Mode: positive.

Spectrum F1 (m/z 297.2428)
55.0546 [19] <C4H7+>;
57.0702 [25] <C4H9+>;
67.0544 [44] <C5H7+>;
69.0700 [42] <C5H9+>;
71.0857 [68] <C5H11+>;
79.0543 [14] <C6H7+>;
81.0699 [88] <C6H9+>;
83.0856 [31] <C6H11+>;
85.1011 [13] <C6H13+>;
93.0700 [26] <C7H9+>;
95.0856 [83] <C7H11+>;
97.1013 [35] <C7H13+>;
99.0805 [67] <C6H11O+>;
107.0856 [27] <C8H11+>;
109.1012 [51] <C8H13+>;
121.1013 [34];
123.1168 [25] <C9H15+>;
125.0962 [27] <C8H13O+>;
135.1169 [32];
137.1327 [16] <C10H17+>;
147.1168 [33];
149.1326 [17] <C11H17+>;
153.1275 [14] <C10H17O+>;
163.1484 [17] <C12H19+>;
165.1277 [12] <C11H17O+>;
169.1223 [15] <C10H17O2+>;
181.1590 [12] <C12H21O+>;
183.1378 [23] <C11H19O2+>;
189.1120 [14];
208.0967 [14];
232.9565 [12];
243.2107 [16] <C18H27+ loss of 3 H2O>;
256.2631 [29];
261.2215 [32] <C18H29O+ loss of 2 H2O>;
279.2319 [100] <C18H31O2+ loss of H2O>;
297.2425 [13] <C18H33O3+ precursor>
Annotation: Ion formula C18H33O3+; adduct and structure open. (p = 1.00). RT 1.1 min.

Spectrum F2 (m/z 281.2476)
55.0546 [32] <C4H7+>;
57.0702 [43] <C4H9+>;
67.0543 [32] <C5H7+>;
69.0700 [98] <C5H9+>;
71.0856 [21] <C5H11+>;
81.0699 [61] <C6H9+>;
83.0855 [88] <C6H11+>;
93.0699 [23] <C7H9+>;
95.0855 [66] <C7H11+>;
97.1012 [100] <C7H13+>;
105.0699 [17] <C8H9+>;
107.0855 [25] <C8H11+>;
109.1012 [50] <C8H13+>;
111.1169 [50] <C8H15+>;
119.0856 [27] <C9H11+>;
121.1012 [28];
123.1168 [28] <C9H15+>;
125.1325 [15] <C9H17+>;
133.1012 [34];
135.1169 [22];
137.0962 [14] <C9H13O+>;
137.1325 [14] <C10H17+>;
147.1168 [36];
149.1326 [25] <C11H17+>;
151.1119 [17] <C10H15O+>;
161.1324 [27];
163.1482 [18] <C12H19+>;
165.1273 [17] <C11H17O+>;
175.1482 [23];
189.1638 [16];
193.1589 [13] <C13H21O+ loss of C5H12O>;
221.2264 [14] <C16H29+ loss of C2H4O2>;
245.2264 [74] <C18H29+ loss of 2 H2O>;
258.0352 [22];
258.0918 [22];
263.2370 [51] <C18H31O+ loss of H2O>
Annotation: Ion formula C18H33O2+; adduct and structure open. (p = 1.00). RT 1.1 min.

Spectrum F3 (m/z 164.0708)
55.0300 [3];
67.0544 [3];
79.0543 [4] <C6H7+ loss of C3H3NO2>;
81.0699 [6] <C6H9+ loss of C3HNO2>;
91.0542 [7] <C7H7+ loss of C2H3NO2>;
93.0700 [6] <C7H9+ loss of C2HNO2>;
95.0492 [4] <C6H7O+ loss of C3H3NO>;
95.0857 [3];
105.0700 [8] <C8H9+ loss of CHNO2>;
107.0855 [5];
109.0647 [2];
116.9661 [4];
117.0699 [3];
118.0655 [3];
119.0492 [7] <C8H7O+ loss of CH3NO>;
119.0856 [9];
121.0649 [7] <C8H9O+ loss of HNCO>;
121.1012 [3];
122.0601 [9] <C7H8NO+ loss of C2H2O>;
123.0443 [10] <C7H7O2+ loss of C2H3N>;
123.0553 [4];
123.0806 [3];
135.0806 [4];
136.0757 [5] <C8H10NO+ loss of CO>;
137.0601 [4];
137.0963 [4];
139.9822 [8];
140.9821 [8];
141.9788 [6];
145.0650 [2];
146.0601 [100] <C9H8NO+ loss of H2O>;
147.0441 [63] <C9H7O2+ loss of NH3>;
147.0805 [5];
147.1169 [4];
148.0476 [3];
164.0703 [47] <C9H10NO2+ precursor>
Annotation: Ion formula C9H10NO2+; adduct and structure open. (p = 0.99). RT 1.1 min.
Structure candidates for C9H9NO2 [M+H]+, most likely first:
- 3-(4-hydroxyphenyl)prop-2-enamide, NC(=O)C=Cc1ccc(O)cc1, p=21%
- other, p=79%

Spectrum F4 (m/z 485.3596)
81.0698 [2];
84.0808 [6] <C5H10N+>;
102.0914 [100] <C5H12NO+>;
103.0947 [2];
123.1168 [8] <C9H15+>;
128.1072 [6] <C7H14NO+>;
162.0760 [3];
184.1696 [36] <C11H22NO+>;
185.1727 [4];
202.1080 [6] <C9H16NO4+>;
302.1962 [14] <C15H28NO5+>;
385.2690 [7] <C20H37N2O5+>;
485.3582 [67] <C26H49N2O6+ precursor>
Annotation: C26H49N2O6+; most likely C26H48N2O6 as [M+H]+. No structure assigned. (p = 0.98). RT 1.2 min.
Structure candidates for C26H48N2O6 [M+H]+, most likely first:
- CC1(C)CC(OC(=O)CCC(=O)OC2CC(C)(C)N(CCO)C(C)(C)C2)CC(C)(C)N1CCO, p=49%
- CCON1C(C)(C)CC(OC(=O)CCC(=O)OC2CC(C)(C)N(OCC)C(C)(C)C2)CC1(C)C, p=5%
- other, p=46%

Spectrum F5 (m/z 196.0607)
108.0443 [3];
110.0600 [8] <C6H8NO+ loss of C3H2O3>;
136.0393 [100] <C7H6NO2+ loss of C2H4O2>;
137.0431 [3];
137.0595 [5] <C8H9O2+ loss of CHNO2>;
154.0498 [22] <C7H8NO3+ loss of C2H2O>;
178.0499 [41] <C9H8NO3+ loss of H2O>;
178.0845 [3];
196.0605 [4] <C9H10NO4+ precursor>
Annotation: C9H10NO4+; most likely C9H9NO4 as [M+H]+. No structure assigned. (p = 0.98). RT 1.2 min.

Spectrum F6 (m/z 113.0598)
53.0026 [2] <C3HO+ loss of C3H8O>;
55.0546 [2];
57.0338 [3] <C3H5O+ loss of C3H4O>;
57.0702 [2];
65.0387 [1];
67.0544 [16] <C5H7+ loss of CH2O2>;
68.0496 [13];
69.0336 [52] <C4H5O+ loss of C2H4O>;
69.0700 [5] <C5H9+ loss of CO2>;
70.0288 [12];
70.0651 [2];
71.0492 [11] <C4H7O+ loss of C2H2O>;
72.0809 [3];
72.9372 [14];
79.0543 [5];
84.0443 [1];
85.0283 [1];
85.0648 [5] <C5H9O+ loss of CO>;
86.0599 [2];
90.9477 [8];
94.0288 [1];
94.0652 [1];
95.0127 [3];
95.0492 [13] <C6H7O+ loss of H2O>;
95.0856 [3];
96.0080 [8];
96.0808 [7];
97.0649 [2];
108.9583 [3];
113.0597 [100] <C6H9O2+ precursor>
Annotation: Ion formula C6H9O2+; adduct and structure open. (p = 1.00). RT 1.2 min.
Structure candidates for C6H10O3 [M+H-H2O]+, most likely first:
- (Hydroxyethyl)methacrylate, C=C(C)C(=O)OCCO, p=14%
- other, p=86%

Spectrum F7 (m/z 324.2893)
55.0546 [4] <C4H7+>;
57.0702 [14] <C4H9+>;
62.0603 [100] <C2H8NO+>;
67.0543 [10] <C5H7+>;
69.0700 [15] <C5H9+>;
71.0856 [11] <C5H11+>;
81.0700 [19] <C6H9+>;
83.0855 [13] <C6H11+>;
85.1013 [6] <C6H13+>;
93.0699 [7] <C7H9+>;
95.0856 [16] <C7H11+>;
97.1013 [11] <C7H13+>;
107.0855 [6] <C8H11+>;
109.1011 [12] <C8H13+>;
111.0806 [3];
119.0856 [3];
121.1013 [8];
123.0552 [5];
123.1172 [3];
125.0959 [5] <C8H13O+>;
134.0603 [3];
135.1169 [8];
136.0619 [7];
139.1118 [3];
149.1326 [8] <C11H17+>;
165.0658 [5];
178.0494 [5];
182.0809 [14];
240.9670 [6];
247.0576 [3];
247.2417 [11] <C18H31+ loss of C2H7NO2>;
261.0734 [49];
265.2524 [9] <C18H33O+ loss of C2H5NO>;
273.0846 [7];
276.9952 [7];
324.2905 [12] <C20H38NO2+ precursor>
Annotation: Fragments are those of a N-acylethanolamine. Mass fits NAE 18:2, C20H37NO2, as [M+H]+. The chain is known only by its carbons and double bonds. RT 1.2 min.

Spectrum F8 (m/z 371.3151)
55.0545 [10] <C4H7+>;
57.0702 [23] <C4H9+ from *CCCC>;
71.0856 [28] <C5H11+>;
83.0490 [8] <C5H7O+>;
97.1014 [4];
101.0598 [66] <C5H9O2+>;
111.0441 [60] <C6H7O2+>;
129.0546 [90] <C6H9O3+>;
130.0583 [3];
147.0652 [100] <C6H11O4+>;
148.0691 [3]
Annotation: Neutral formula C22H42O4 ([M+H]+); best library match Di(2-ethylhexyl) adipate, SMILES C(CCC(=O)OCC(CC)CCCC)CC(=O)OCC(CC)CCCC. RT 1.2 min.

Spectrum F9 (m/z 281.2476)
55.0546 [35] <C4H7+>;
57.0702 [38] <C4H9+>;
67.0544 [29] <C5H7+>;
69.0700 [99] <C5H9+>;
71.0856 [27] <C5H11+>;
81.0699 [68] <C6H9+>;
83.0855 [100] <C6H11+>;
93.0699 [20] <C7H9+>;
95.0855 [72] <C7H11+>;
97.1012 [99] <C7H13+>;
105.0700 [17] <C8H9+>;
107.0855 [26] <C8H11+>;
109.1012 [46] <C8H13+>;
111.1168 [47] <C8H15+>;
119.0856 [25] <C9H11+>;
121.1012 [27];
123.1168 [28] <C9H15+>;
125.1326 [17] <C9H17+>;
133.1012 [36];
135.1169 [27];
137.0961 [14] <C9H13O+>;
147.1168 [36];
149.1325 [26] <C11H17+>;
151.1117 [19] <C10H15O+>;
161.1325 [30];
163.1482 [21] <C12H19+>;
165.1274 [19] <C11H17O+>;
175.1481 [25];
189.1641 [17];
214.0455 [20];
221.2262 [16] <C16H29+ loss of C2H4O2>;
240.0244 [33];
245.2264 [73] <C18H29+ loss of 2 H2O>;
258.0356 [30];
258.0917 [14];
263.2369 [52] <C18H31O+ loss of H2O>
Annotation: Ion formula C18H33O2+; adduct and structure open. (p = 1.00). RT 1.3 min.

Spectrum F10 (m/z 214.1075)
57.0702 [11] <C4H9+>;
69.0700 [2];
70.0652 [9] <C4H8N+>;
81.0699 [3];
85.0648 [7] <C5H9O+>;
86.0964 [12] <C5H12N+>;
102.0186 [2];
127.0754 [2];
129.0910 [2];
139.0733 [3];
149.9406 [2];
151.0729 [13];
153.0903 [2];
154.0321 [3];
154.0859 [4];
169.0974 [6];
172.0429 [6];
172.0968 [100] <C8H14NO3+ loss of C2H2O>;
173.1005 [4];
195.1014 [6];
196.0965 [9] <C10H14NO3+ loss of H2O>;
197.0935 [4];
214.1074 [27] <C10H16NO4+ precursor>
Annotation: Ion formula C10H16NO4+; adduct and structure open. (p = 1.00). RT 1.3 min.

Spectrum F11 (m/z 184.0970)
55.0546 [2] <C4H7+>;
67.0543 [3] <C5H7+>;
69.0336 [3] <C4H5O+>;
72.0808 [2] <C4H10N+>;
81.0700 [4] <C6H9+>;
83.0492 [4] <C5H7O+>;
84.9597 [4];
93.0700 [4] <C7H9+ loss of C2H5NO3>;
95.0491 [2] <C6H7O+ loss of C3H7NO2>;
95.0856 [3] <C7H11+ loss of C2H3NO3>;
97.0649 [6] <C6H9O+ loss of C3H5NO2>;
111.0441 [6] <C6H7O2+ loss of C3H7NO>;
111.0805 [3] <C7H11O+ loss of C2H3NO2>;
113.9638 [3];
121.0648 [4] <C8H9O+ loss of CH5NO2>;
121.1012 [4];
123.0441 [6] <C7H7O2+ loss of C2H7NO>;
123.0805 [3] <C8H11O+ loss of CH3NO2>;
124.0759 [2] <C7H10NO+ loss of C2H4O2>;
125.0236 [3] <C6H5O3+ loss of C3H9N>;
125.0598 [40] <C7H9O2+ loss of C2H5NO>;
127.0391 [4] <C6H7O3+ loss of C3H7N>;
137.0962 [2];
139.0754 [41] <C8H11O2+ loss of CH3NO>;
140.0790 [2];
141.0547 [2] <C7H9O3+ loss of C2H5N>;
142.0497 [3] <C6H8NO3+ loss of C3H6>;
142.0864 [4] <C7H12NO2+ loss of C2H2O>;
143.0704 [3] <C7H11O3+ loss of C2H3N>;
151.0728 [2];
157.0860 [5] <C8H13O3+ loss of HCN>;
165.0909 [5];
166.0858 [11] <C9H12NO2+ loss of H2O>;
167.0703 [25] <C9H11O3+ loss of NH3>;
167.1065 [3];
184.0965 [100] <C9H14NO3+ precursor>
Annotation: Ion formula C9H14NO3+; adduct and structure open. (p = 1.00). RT 1.3 min.

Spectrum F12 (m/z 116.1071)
55.0183 [1];
55.0545 [3] <C4H7+ loss of C2H7NO>;
56.0499 [2] <C3H6N+ loss of C3H8O>;
56.9652 [2];
57.0338 [11] <C3H5O+ loss of C3H9N>;
57.0702 [29] <C4H9+ loss of C2H5NO>;
58.0653 [2] <C3H8N+ loss of C3H6O>;
59.0494 [1] <C3H7O+ loss of C3H7N>;
60.0446 [2] <C2H6NO+ loss of C4H8>;
61.0286 [2];
69.0336 [5];
69.0700 [10] <C5H9+ loss of CH5NO>;
70.0652 [13] <C4H8N+ loss of C2H6O>;
70.0735 [2];
71.0492 [3] <C4H7O+ loss of C2H7N>;
71.0856 [1];
72.0444 [2] <C3H6NO+ loss of C3H8>;
72.0808 [2] <C4H10N+ loss of C2H4O>;
73.0285 [1];
73.0648 [2] <C4H9O+ loss of C2H5N>;
74.0602 [1] <C3H8NO+ loss of C3H6>;
87.0679 [2];
88.0757 [3] <C4H10NO+ loss of C2H4>;
97.0649 [2];
98.0602 [3];
98.0964 [7] <C6H12N+ loss of H2O>;
99.0442 [4];
100.1121 [1];
116.1070 [100] <C6H14NO+ precursor>
Annotation: Ion formula C6H14NO+; adduct and structure open. (p = 1.00). RT 1.4 min.

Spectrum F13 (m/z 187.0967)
57.0702 [29] <C4H9+>;
58.0735 [2];
68.9972 [3];
69.0336 [2];
81.0699 [4] <C6H9+>;
85.0284 [14] <C4H5O2+>;
85.0648 [3];
88.0216 [2];
95.0855 [9] <C7H11+ loss of C2H4O4>;
102.0550 [24];
102.0914 [26];
103.0583 [2];
103.0947 [3];
109.0647 [3];
110.0601 [2];
113.0597 [10] <C6H9O2+ loss of C3H6O2>;
113.9637 [4];
123.0804 [17] <C8H11O+ loss of CH2O2 + H2O>;
123.1167 [2];
125.0598 [4];
125.0961 [6] <C8H13O+ loss of CH2O3>;
127.0389 [100] <C6H7O3+ loss of C3H8O>;
128.0424 [4];
131.9743 [3];
143.0703 [5] <C7H11O3+ loss of C2H4O>;
146.0068 [4];
151.0753 [8] <C9H11O2+ loss of 2 H2O>;
155.0120 [3];
163.9403 [2];
169.0859 [17] <C9H13O3+ loss of H2O>;
170.0269 [2];
178.0499 [2];
187.0965 [12] <C9H15O4+ precursor>
Annotation: Ion formula C9H15O4+; adduct and structure open. (p = 0.99). RT 1.4 min.

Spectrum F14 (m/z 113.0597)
53.0025 [1];
55.0182 [1];
57.0338 [3] <C3H5O+ loss of C3H4O>;
67.0544 [14] <C5H7+ loss of CH2O2>;
68.0496 [12];
69.0336 [55] <C4H5O+ loss of C2H4O>;
69.0700 [6] <C5H9+ loss of CO2>;
70.0288 [13];
70.0653 [3];
71.0492 [8] <C4H7O+ loss of C2H2O>;
72.0808 [2];
72.9372 [15];
79.0543 [5];
84.0444 [2];
85.0648 [3] <C5H9O+ loss of CO>;
86.0600 [2];
90.9477 [10];
95.0126 [3];
95.0491 [10] <C6H7O+ loss of H2O>;
95.0855 [5];
96.0080 [8];
96.0443 [1];
96.0808 [8];
97.0650 [2];
108.9584 [3];
113.0597 [100] <C6H9O2+ precursor>
Annotation: Ion formula C6H9O2+; adduct and structure open. (p = 1.00). RT 1.4 min.
Structure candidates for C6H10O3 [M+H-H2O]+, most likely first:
- (Hydroxyethyl)methacrylate, C=C(C)C(=O)OCCO, p=14%
- other, p=86%

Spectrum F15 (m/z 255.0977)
57.0702 [5] <C4H9+>;
69.0700 [4] <C5H9+>;
71.0857 [3];
81.0699 [5] <C6H9+>;
83.0856 [6] <C6H11+>;
95.0856 [3];
97.0650 [2];
97.1011 [3];
107.0492 [15] <C7H7O+>;
119.0728 [2];
121.1014 [3];
131.0730 [36] <C9H9N+•>;
132.0571 [6];
133.0650 [8] <C9H9O+>;
135.1169 [4];
149.1334 [3];
152.0705 [5] <C8H10NO2+>;
160.0634 [5];
165.0659 [100] <C8H9N2O2+ loss of C3H6O3>;
166.0698 [4];
167.0338 [5] <C8H7O4+ loss of C3H8N2O>;
173.0836 [18];
177.0659 [29] <C9H9N2O2+ loss of C2H6O3>;
178.0499 [5] <C9H8NO3+ loss of C2H7NO2>;
191.1062 [3];
193.0497 [24] <C10H9O4+ loss of CH6N2O>;
194.0806 [6] <C10H12NO3+ loss of CH3NO2>;
195.0767 [69] <C9H11N2O3+ loss of C2H4O2>;
196.0806 [3];
202.0734 [5];
207.0766 [15] <C10H11N2O3+ loss of CH4O2>;
211.0603 [9] <C10H11O5+ loss of CH4N2>;
219.0766 [7] <C11H11N2O3+ loss of 2 H2O>;
219.2105 [4];
237.0884 [50];
238.0918 [3]
Annotation: Ion formula C11H15N2O5+; adduct and structure open. (p = 1.00). RT 1.4 min.

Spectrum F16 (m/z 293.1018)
69.0336 [2];
136.0618 [6];
139.0727 [2];
188.0700 [2];
197.0599 [3] <C13H9O2+ loss of C2H8O4>;
198.0675 [2];
201.0910 [6] <C13H13O2+ loss of C2H4O4>;
203.0582 [4];
203.1064 [3] <C13H15O2+ loss of C2H2O4>;
208.0282 [2];
211.0757 [3] <C14H11O2+ loss of CH6O4>;
213.0911 [6] <C14H13O2+ loss of CH4O4>;
215.0700 [2] <C13H11O3+ loss of C2H6O3>;
226.0385 [2];
229.0860 [24] <C14H13O3+ loss of CH2O2 + H2O>;
230.0893 [2];
231.1012 [5] <C14H15O3+ loss of CH2O3>;
239.0702 [7] <C15H11O3+ loss of 3 H2O>;
243.0648 [2];
247.0970 [3] <C14H15O4+ loss of CH2O2>;
257.0808 [100] <C15H13O4+ loss of 2 H2O>;
258.0842 [8];
269.9911 [9];
270.0445 [4];
275.0915 [34] <C15H15O5+ loss of H2O>;
275.2002 [2];
275.9984 [4];
276.0952 [3];
288.0533 [6];
293.1018 [6] <C15H17O6+ precursor>
Annotation: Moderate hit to Altenuene, O1C(=O)c2c(O)cc(OC)cc2C2=CC(O)C(O)CC12C; C15H16O6 as [M+H]+. The formula is firmer than the structure. RT 1.4 min.

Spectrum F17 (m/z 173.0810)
57.0702 [3];
67.0544 [26] <C5H7+>;
71.0492 [4] <C4H7O+>;
81.0699 [16] <C6H9+ loss of C2H4O4>;
83.0856 [4] <C6H11+ loss of C2H2O4>;
85.0648 [73] <C5H9O+ loss of C3H4O3>;
86.0681 [3];
86.0964 [4];
91.0542 [2];
93.0699 [3];
95.0492 [4];
95.0855 [6] <C7H11+ loss of CH2O4>;
109.0649 [31] <C7H9O+ loss of CH2O2 + H2O>;
109.1012 [36];
111.0805 [3];
113.0597 [22] <C6H9O2+ loss of C2H4O2>;
119.0857 [3];
122.0193 [6];
126.0915 [2];
127.0754 [100] <C7H11O2+ loss of CH2O2>;
128.0787 [5];
128.1069 [3];
130.0098 [3];
132.0035 [2];
137.0598 [13] <C8H9O2+ loss of 2 H2O>;
137.0960 [2];
146.0601 [4];
148.9770 [6];
149.9404 [4];
149.9790 [2];
150.0142 [13];
155.0703 [37] <C8H11O3+ loss of H2O>;
155.1059 [3];
173.0803 [4] <C8H13O4+ precursor>
Annotation: Ion formula C8H13O4+; adduct and structure open. (p = 1.00). RT 1.4 min.

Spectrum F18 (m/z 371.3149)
55.0545 [9] <C4H7+>;
57.0702 [22] <C4H9+ from *CCCC>;
71.0856 [25] <C5H11+>;
83.0492 [7] <C5H7O+>;
97.1013 [3];
101.0598 [49] <C5H9O2+>;
111.0441 [50] <C6H7O2+>;
112.0474 [2];
129.0547 [83] <C6H9O3+>;
130.0582 [3];
147.0652 [100] <C6H11O4+>;
148.0685 [3];
165.1274 [2]
Annotation: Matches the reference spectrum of Di(2-ethylhexyl) adipate. Formula C22H42O4, ion [M+H]+, structure C(CCC)C(CC)COC(=O)CCCCC(=O)OCC(CC)CCCC. RT 1.4 min.

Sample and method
Organism or sample type: Alternaria
Instrument: Q Exactive
Study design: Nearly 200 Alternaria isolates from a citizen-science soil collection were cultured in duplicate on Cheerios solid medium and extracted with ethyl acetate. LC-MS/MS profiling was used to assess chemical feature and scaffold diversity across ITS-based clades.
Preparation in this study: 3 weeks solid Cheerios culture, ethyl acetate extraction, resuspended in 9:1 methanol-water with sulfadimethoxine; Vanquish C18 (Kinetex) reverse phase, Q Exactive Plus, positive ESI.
Extract: ethyl acetate
Material: fungal culture extract
Time: 3 weeks
Method: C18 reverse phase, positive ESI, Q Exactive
Project: Chemical and Genetic Fungal Diversity
Keywords: LCMS, ALTERNARIA
